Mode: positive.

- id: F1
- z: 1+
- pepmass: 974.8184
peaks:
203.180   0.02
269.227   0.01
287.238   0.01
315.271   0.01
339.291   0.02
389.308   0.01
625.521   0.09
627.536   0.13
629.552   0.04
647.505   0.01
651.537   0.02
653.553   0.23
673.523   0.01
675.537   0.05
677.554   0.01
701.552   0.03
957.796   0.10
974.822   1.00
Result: triacylglycerol; TG 60:9; C63H104O6; [M+NH4]+. Retention time: 10.4 min.
Annotated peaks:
203.180 C15H23+
269.227 C20H29+
287.238 C20H31O+
339.291 C21H39O3+
625.521 C41H69O4+
627.536 C41H71O4+
629.552 C41H73O4+
647.505 C43H67O4+
651.537 C43H71O4+
653.553 C43H73O4+
675.537 C45H71O4+
701.552 C47H73O4+
957.796 C63H105O6+ (loss of NH3)
974.822 C63H108NO6+ precursor

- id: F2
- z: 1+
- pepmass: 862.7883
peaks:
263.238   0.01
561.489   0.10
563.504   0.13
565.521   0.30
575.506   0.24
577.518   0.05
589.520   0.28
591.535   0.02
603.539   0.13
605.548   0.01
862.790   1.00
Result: Level 3: TG 51:2 | C54H100O6 | [M+NH4]+. Retention time: 10.5 min.
Annotated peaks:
263.238 C18H31O+
561.489 C36H65O4+
563.504 C36H67O4+
565.521 C36H69O4+
575.506 C37H67O4+
577.518 C37H69O4+
589.520 C38H69O4+
591.535 C38H71O4+
603.539 C39H71O4+
862.790 C54H104NO6+ precursor

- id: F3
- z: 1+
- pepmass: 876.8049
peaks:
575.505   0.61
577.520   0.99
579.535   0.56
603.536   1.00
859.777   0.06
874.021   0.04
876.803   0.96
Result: [M+NH4]+ of TG 52:2, C55H102O6 (rule-based lipid annotation). Sum composition; the individual chains are not resolved. Retention time: 10.6 min.
Annotated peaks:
575.505 C37H67O4+
577.520 C37H69O4+
579.535 C37H71O4+
603.536 C39H71O4+
859.777 C55H103O6+ (loss of NH3)
876.803 C55H106NO6+ precursor

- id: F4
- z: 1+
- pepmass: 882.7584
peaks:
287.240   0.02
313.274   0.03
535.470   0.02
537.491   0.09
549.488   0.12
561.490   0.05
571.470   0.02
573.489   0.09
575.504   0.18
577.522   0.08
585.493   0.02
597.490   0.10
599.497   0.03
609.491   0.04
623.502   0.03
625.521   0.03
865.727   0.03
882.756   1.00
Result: Lipid: TG 53:6 (C56H96O6, [M+NH4]+). Retention time: 10.1 min.
Annotated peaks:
313.274 C19H37O3+
537.491 C34H65O4+
549.488 C35H65O4+
561.490 C36H65O4+
573.489 C37H65O4+
575.504 C37H67O4+
577.522 C37H69O4+
597.490 C39H65O4+
609.491 C40H65O4+
623.502 C41H67O4+
625.521 C41H69O4+
865.727 C56H97O6+ (loss of NH3)
882.756 C56H100NO6+ precursor

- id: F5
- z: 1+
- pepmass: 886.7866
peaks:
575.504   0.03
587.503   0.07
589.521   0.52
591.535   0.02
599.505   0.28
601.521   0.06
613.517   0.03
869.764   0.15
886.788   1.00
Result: Level 3: TG 53:4 | C56H100O6 | [M+NH4]+. Retention time: 10.3 min.
Annotated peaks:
575.504 C37H67O4+
587.503 C38H67O4+
589.521 C38H69O4+
599.505 C39H67O4+
601.521 C39H69O4+
869.764 C56H101O6+ (loss of NH3)
886.788 C56H104NO6+ precursor

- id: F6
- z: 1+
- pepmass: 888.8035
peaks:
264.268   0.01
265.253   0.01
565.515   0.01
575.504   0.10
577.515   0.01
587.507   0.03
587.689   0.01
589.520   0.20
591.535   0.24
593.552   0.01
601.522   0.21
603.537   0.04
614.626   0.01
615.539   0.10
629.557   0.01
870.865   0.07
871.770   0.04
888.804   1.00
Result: Level 3: TG 53:3 | C56H102O6 | [M+NH4]+. Retention time: 10.6 min.
Annotated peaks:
264.268 C18H34N+
575.504 C37H67O4+
587.507 C38H67O4+
589.520 C38H69O4+
591.535 C38H71O4+
601.522 C39H69O4+
603.537 C39H71O4+
614.626 C42H80NO+
615.539 C40H71O4+
888.804 C56H106NO6+ precursor

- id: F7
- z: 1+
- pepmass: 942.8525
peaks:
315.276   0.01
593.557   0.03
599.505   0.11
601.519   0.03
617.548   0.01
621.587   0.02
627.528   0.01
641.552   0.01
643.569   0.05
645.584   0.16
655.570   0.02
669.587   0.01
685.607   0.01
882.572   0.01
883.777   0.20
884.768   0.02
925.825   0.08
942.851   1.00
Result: Level 3: TG 57:4 | C60H108O6 | [M+NH4]+. Retention time: 10.8 min.
Annotated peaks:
593.557 C41H71NO+•
599.505 C39H67O4+
601.519 C39H69O4+
641.552 C42H73O4+
643.569 C42H75O4+
645.584 C42H77O4+
655.570 C43H75O4+
669.587 C44H77O4+
883.777 C57H103O6+ (loss of C3H9N)
884.768 C56H102NO6+ (loss of C4H10)
925.825 C60H109O6+ (loss of NH3)
942.851 C60H112NO6+ precursor

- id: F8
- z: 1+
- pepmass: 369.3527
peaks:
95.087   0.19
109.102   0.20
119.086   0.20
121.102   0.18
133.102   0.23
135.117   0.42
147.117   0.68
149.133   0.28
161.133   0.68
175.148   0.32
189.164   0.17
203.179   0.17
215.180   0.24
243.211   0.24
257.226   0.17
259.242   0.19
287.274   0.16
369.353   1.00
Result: Composition C27H45+; not identified further. Likely class: Steroids and steroid derivatives. Retention time: 10.5 min.
Annotated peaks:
109.102 C8H13+
119.086 C9H11+
121.102 C9H13+
133.102 C10H13+
135.117 C10H15+
147.117 C11H15+
149.133 C11H17+
161.133 C12H17+
175.148 C13H19+ (loss of C14H26)
189.164 C14H21+ (loss of C13H24)
203.179 C15H23+ (loss of C12H22)
215.180 C16H23+ (loss of C11H22)
243.211 C18H27+ (loss of C9H18)
257.226 C19H29+ (loss of C8H16)
259.242 C19H31+ (loss of C8H14)
287.274 C21H35+ (loss of C6H10)
369.353 C27H45+ precursor

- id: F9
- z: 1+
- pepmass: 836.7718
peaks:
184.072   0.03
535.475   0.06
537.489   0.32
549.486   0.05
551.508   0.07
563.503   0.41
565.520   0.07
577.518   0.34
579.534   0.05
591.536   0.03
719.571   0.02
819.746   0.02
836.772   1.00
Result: Level 3: TG 49:1 | C52H98O6 | [M+NH4]+. Retention time: 10.5 min.
Annotated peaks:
535.475 C34H63O4+
537.489 C34H65O4+
549.486 C35H65O4+
551.508 C35H67O4+
563.503 C36H67O4+
565.520 C36H69O4+
577.518 C37H69O4+
579.534 C37H71O4+
591.536 C38H71O4+
836.772 C52H102NO6+ precursor

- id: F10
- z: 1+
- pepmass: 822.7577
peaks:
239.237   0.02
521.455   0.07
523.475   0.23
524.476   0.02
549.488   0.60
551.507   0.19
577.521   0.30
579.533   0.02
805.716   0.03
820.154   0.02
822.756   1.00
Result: triacylglycerol; TG 48:1; C51H96O6; [M+NH4]+. Retention time: 10.4 min.
Annotated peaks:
523.475 C33H63O4+
549.488 C35H65O4+
551.507 C35H67O4+
577.521 C37H69O4+
822.756 C51H100NO6+ precursor

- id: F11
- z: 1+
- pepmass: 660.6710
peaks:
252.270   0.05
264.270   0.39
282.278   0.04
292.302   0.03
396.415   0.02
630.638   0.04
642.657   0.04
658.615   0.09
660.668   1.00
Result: Level 3: Cer 18:1;O2/26:0 | C44H87NO3 | [M+H-H2O]+. Retention time: 10.8 min.
Annotated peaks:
252.270 C17H34N+
264.270 C18H34N+
292.302 C20H38N+
642.657 C44H84NO+ (loss of H2O)
660.668 C44H86NO2+ precursor

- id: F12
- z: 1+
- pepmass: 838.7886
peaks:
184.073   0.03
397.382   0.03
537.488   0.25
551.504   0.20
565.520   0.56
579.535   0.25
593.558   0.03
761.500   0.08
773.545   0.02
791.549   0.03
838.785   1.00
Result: Lipid: TG 49:0 (C52H100O6, [M+NH4]+). Retention time: 10.7 min.
Annotated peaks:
397.382 C29H49+
537.488 C34H65O4+
551.504 C35H67O4+
565.520 C36H69O4+
579.535 C37H71O4+
838.785 C52H104NO6+ precursor

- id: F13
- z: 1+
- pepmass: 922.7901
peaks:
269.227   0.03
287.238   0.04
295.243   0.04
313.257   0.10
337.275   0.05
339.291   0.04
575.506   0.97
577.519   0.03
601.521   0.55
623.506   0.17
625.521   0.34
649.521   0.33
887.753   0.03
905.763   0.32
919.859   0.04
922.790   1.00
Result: [M+NH4]+ of TG 56:7, C59H100O6 (rule-based lipid annotation). Retention time: 10.2 min.
Annotated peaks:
287.238 C20H31O+
295.243 C22H31+
337.275 C21H37O3+
575.506 C37H67O4+
601.521 C39H69O4+
623.506 C41H67O4+
625.521 C41H69O4+
649.521 C43H69O4+
905.763 C59H101O6+ (loss of NH3)
922.790 C59H104NO6+ precursor

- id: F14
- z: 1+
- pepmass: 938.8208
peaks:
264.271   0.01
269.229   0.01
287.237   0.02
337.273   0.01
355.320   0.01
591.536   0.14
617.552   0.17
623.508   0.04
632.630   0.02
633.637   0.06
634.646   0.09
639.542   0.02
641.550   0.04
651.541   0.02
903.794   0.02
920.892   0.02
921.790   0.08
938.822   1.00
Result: triacylglycerol; TG 57:6; C60H104O6; [M+NH4]+. Retention time: 10.5 min.
Annotated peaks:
287.237 C20H31O+
337.273 C21H37O3+
355.320 C22H43O3+
591.536 C38H71O4+
617.552 C40H73O4+
623.508 C41H67O4+
632.630 C46H80+•
633.637 C46H81+
634.646 C46H82+•
641.550 C42H73O4+
651.541 C39H73NO6+•
921.790 C60H105O6+ (loss of NH3)
938.822 C60H108NO6+ precursor

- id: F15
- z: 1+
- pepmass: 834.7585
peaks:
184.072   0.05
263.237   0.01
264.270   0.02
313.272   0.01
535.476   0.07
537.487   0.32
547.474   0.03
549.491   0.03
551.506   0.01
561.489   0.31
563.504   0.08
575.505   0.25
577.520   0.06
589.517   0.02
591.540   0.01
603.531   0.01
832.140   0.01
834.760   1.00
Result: triacylglycerol; TG 49:2; C52H96O6; [M+NH4]+. Retention time: 10.3 min.
Annotated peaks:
264.270 C18H34N+
535.476 C34H63O4+
537.487 C34H65O4+
547.474 C35H63O4+
549.491 C35H65O4+
561.489 C36H65O4+
563.504 C36H67O4+
575.505 C37H67O4+
577.520 C37H69O4+
589.517 C38H69O4+
591.540 C38H71O4+
834.760 C52H100NO6+ precursor

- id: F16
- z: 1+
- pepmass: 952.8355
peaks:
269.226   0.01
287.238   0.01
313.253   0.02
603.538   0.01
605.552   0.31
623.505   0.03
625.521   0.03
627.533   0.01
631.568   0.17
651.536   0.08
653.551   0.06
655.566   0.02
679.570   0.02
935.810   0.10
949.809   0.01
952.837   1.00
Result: [M+NH4]+ of TG 58:6, C61H106O6 (rule-based lipid annotation). Retention time: 10.6 min.
Annotated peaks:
313.253 C22H33O+
605.552 C39H73O4+
623.505 C41H67O4+
625.521 C41H69O4+
627.533 C41H71O4+
631.568 C41H75O4+
651.536 C43H71O4+
653.551 C43H73O4+
655.566 C43H75O4+
679.570 C45H75O4+
935.810 C61H107O6+ (loss of NH3)
952.837 C61H110NO6+ precursor

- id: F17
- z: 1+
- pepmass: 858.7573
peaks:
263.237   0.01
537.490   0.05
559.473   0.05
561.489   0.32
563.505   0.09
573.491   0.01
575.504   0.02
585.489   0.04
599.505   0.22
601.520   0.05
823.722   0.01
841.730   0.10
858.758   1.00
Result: triacylglycerol; TG 51:4; C54H96O6; [M+NH4]+. Retention time: 10.1 min.
Annotated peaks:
537.490 C34H65O4+
559.473 C36H63O4+
561.489 C36H65O4+
563.505 C36H67O4+
573.491 C37H65O4+
575.504 C37H67O4+
585.489 C38H65O4+
599.505 C39H67O4+
601.520 C39H69O4+
841.730 C54H97O6+ (loss of NH3)
858.758 C54H100NO6+ precursor

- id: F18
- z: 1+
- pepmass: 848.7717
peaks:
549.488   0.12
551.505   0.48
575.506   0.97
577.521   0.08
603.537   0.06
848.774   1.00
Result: Lipid: TG 50:2 (C53H98O6, [M+NH4]+). Retention time: 10.4 min.
Annotated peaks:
549.488 C35H65O4+
551.505 C35H67O4+
575.506 C37H67O4+
577.521 C37H69O4+
603.537 C39H71O4+
848.774 C53H102NO6+ precursor

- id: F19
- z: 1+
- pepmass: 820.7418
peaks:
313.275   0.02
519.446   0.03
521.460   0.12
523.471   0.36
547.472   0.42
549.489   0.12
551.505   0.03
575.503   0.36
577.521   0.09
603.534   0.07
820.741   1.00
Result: [M+NH4]+ of TG 48:2, C51H94O6 (rule-based lipid annotation). Sum composition; the individual chains are not resolved. Retention time: 10.2 min.
Annotated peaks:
313.275 C19H37O3+
521.460 C33H61O4+
523.471 C33H63O4+
547.472 C35H63O4+
549.489 C35H65O4+
551.505 C35H67O4+
575.503 C37H67O4+
577.521 C37H69O4+
603.534 C39H71O4+
820.741 C51H98NO6+ precursor

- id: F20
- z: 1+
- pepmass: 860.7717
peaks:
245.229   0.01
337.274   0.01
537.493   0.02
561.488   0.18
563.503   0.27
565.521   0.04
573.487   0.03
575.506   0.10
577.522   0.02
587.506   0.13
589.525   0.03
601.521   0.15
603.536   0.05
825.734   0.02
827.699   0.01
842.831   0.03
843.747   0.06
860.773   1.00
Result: triacylglycerol; TG 51:3; C54H98O6; [M+NH4]+. Sum composition; the individual chains are not resolved. Retention time: 10.3 min.
Annotated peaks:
561.488 C36H65O4+
563.503 C36H67O4+
565.521 C36H69O4+
573.487 C37H65O4+
575.506 C37H67O4+
577.522 C37H69O4+
587.506 C38H67O4+
601.521 C39H69O4+
603.536 C39H71O4+
825.734 C54H97O5+ (loss of H2O + NH3)
843.747 C54H99O6+ (loss of NH3)
860.773 C54H102NO6+ precursor

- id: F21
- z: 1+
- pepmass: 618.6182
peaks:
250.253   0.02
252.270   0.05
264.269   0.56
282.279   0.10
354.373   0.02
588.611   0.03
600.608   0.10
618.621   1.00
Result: Cer 18:1;O2/23:0, C41H81NO3, [M+H-H2O]+; ceramide by its class-specific fragments. Retention time: 10.4 min.
Annotated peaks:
252.270 C17H34N+
264.269 C18H34N+
282.279 C18H36NO+
588.611 C40H78NO+ (loss of CH2O)
600.608 C41H78NO+ (loss of H2O)
618.621 C41H80NO2+ precursor

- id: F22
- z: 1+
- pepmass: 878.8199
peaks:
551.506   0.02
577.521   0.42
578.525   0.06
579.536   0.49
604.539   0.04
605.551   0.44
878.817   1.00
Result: [M+NH4]+ of TG 52:1, C55H104O6 (rule-based lipid annotation). Retention time: 10.8 min.
Annotated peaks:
577.521 C37H69O4+
579.536 C37H71O4+
605.551 C39H73O4+
878.817 C55H108NO6+ precursor

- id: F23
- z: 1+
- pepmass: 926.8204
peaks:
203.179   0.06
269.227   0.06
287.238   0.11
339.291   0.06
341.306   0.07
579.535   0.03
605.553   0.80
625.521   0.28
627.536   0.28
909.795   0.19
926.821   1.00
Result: Lipid: TG 56:5 (C59H104O6, [M+NH4]+). Only the total of carbons and double bonds is known. Retention time: 10.6 min.
Annotated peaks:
203.179 C15H23+
269.227 C20H29+
287.238 C20H31O+
339.291 C21H39O3+
341.306 C21H41O3+
605.553 C39H73O4+
625.521 C41H69O4+
627.536 C41H71O4+
909.795 C59H105O6+ (loss of NH3)
926.821 C59H108NO6+ precursor

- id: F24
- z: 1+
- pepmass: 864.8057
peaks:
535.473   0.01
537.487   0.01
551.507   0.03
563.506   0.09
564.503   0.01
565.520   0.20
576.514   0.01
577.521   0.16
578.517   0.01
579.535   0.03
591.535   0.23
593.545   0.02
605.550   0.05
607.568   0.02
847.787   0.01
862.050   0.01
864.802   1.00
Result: [M+NH4]+ of TG 51:1, C54H102O6 (rule-based lipid annotation). Only the total of carbons and double bonds is known. Retention time: 10.7 min.
Annotated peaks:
535.473 C34H63O4+
551.507 C35H67O4+
563.506 C36H67O4+
565.520 C36H69O4+
577.521 C37H69O4+
579.535 C37H71O4+
591.535 C38H71O4+
605.550 C39H73O4+
607.568 C39H75O4+
864.802 C54H106NO6+ precursor

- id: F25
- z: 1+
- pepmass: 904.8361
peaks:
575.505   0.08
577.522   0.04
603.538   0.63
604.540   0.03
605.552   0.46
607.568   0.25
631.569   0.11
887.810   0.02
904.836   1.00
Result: [M+NH4]+ of TG 54:2, C57H106O6 (rule-based lipid annotation). Retention time: 10.8 min.
Annotated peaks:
575.505 C37H67O4+
577.522 C37H69O4+
603.538 C39H71O4+
605.552 C39H73O4+
607.568 C39H75O4+
631.569 C41H75O4+
904.836 C57H110NO6+ precursor

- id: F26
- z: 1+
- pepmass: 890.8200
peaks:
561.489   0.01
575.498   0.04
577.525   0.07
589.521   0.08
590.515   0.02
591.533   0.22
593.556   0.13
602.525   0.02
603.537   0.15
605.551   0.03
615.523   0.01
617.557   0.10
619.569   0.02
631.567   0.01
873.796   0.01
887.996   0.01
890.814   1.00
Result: Level 3: TG 53:2 | C56H104O6 | [M+NH4]+. Retention time: 10.8 min.
Annotated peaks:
561.489 C36H65O4+
589.521 C38H69O4+
590.515 C37H68NO4+
603.537 C39H71O4+
605.551 C39H73O4+
619.569 C40H75O4+
873.796 C56H105O6+ (loss of NH3)
890.814 C56H108NO6+ precursor

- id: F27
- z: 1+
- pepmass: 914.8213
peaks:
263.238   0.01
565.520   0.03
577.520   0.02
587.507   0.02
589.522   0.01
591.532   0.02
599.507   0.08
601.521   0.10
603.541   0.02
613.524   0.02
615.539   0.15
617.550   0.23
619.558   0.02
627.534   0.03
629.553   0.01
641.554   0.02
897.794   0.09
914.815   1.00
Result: [M+NH4]+ of TG 55:4, C58H104O6 (rule-based lipid annotation). Retention time: 10.6 min.
Annotated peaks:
263.238 C18H31O+
565.520 C36H69O4+
577.520 C37H69O4+
587.507 C38H67O4+
589.522 C38H69O4+
599.507 C39H67O4+
601.521 C39H69O4+
613.524 C40H69O4+
615.539 C40H71O4+
617.550 C40H73O4+
627.534 C41H71O4+
629.553 C41H73O4+
641.554 C42H73O4+
897.794 C58H105O6+ (loss of NH3)
914.815 C58H108NO6+ precursor

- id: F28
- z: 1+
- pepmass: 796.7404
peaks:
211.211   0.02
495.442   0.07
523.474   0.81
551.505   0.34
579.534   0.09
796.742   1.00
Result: triacylglycerol; TG 46:0; C49H94O6; [M+NH4]+. Retention time: 10.3 min.
Annotated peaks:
495.442 C31H59O4+
523.474 C33H63O4+
551.505 C35H67O4+
579.534 C37H71O4+
796.742 C49H98NO6+ precursor

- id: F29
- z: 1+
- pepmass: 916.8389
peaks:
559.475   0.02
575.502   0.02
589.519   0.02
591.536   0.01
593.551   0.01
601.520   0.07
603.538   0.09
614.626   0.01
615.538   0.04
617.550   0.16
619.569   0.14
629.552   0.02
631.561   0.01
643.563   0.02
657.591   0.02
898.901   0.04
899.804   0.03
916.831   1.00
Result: triacylglycerol; TG 55:3; C58H106O6; [M+NH4]+. Retention time: 10.8 min.
Annotated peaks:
559.475 C36H63O4+
575.502 C37H67O4+
589.519 C38H69O4+
591.536 C38H71O4+
593.551 C38H73O4+
601.520 C39H69O4+
603.538 C39H71O4+
614.626 C42H80NO+
615.538 C40H71O4+
617.550 C40H73O4+
619.569 C40H75O4+
629.552 C41H73O4+
899.804 C58H107O6+ (loss of NH3)
916.831 C58H110NO6+ precursor

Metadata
Study organism: Homo sapiens/Rattus norvegicus
Study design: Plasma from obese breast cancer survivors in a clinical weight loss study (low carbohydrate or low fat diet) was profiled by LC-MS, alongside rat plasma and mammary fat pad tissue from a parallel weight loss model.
Sample metadata: method: QTOF positive mode
Study: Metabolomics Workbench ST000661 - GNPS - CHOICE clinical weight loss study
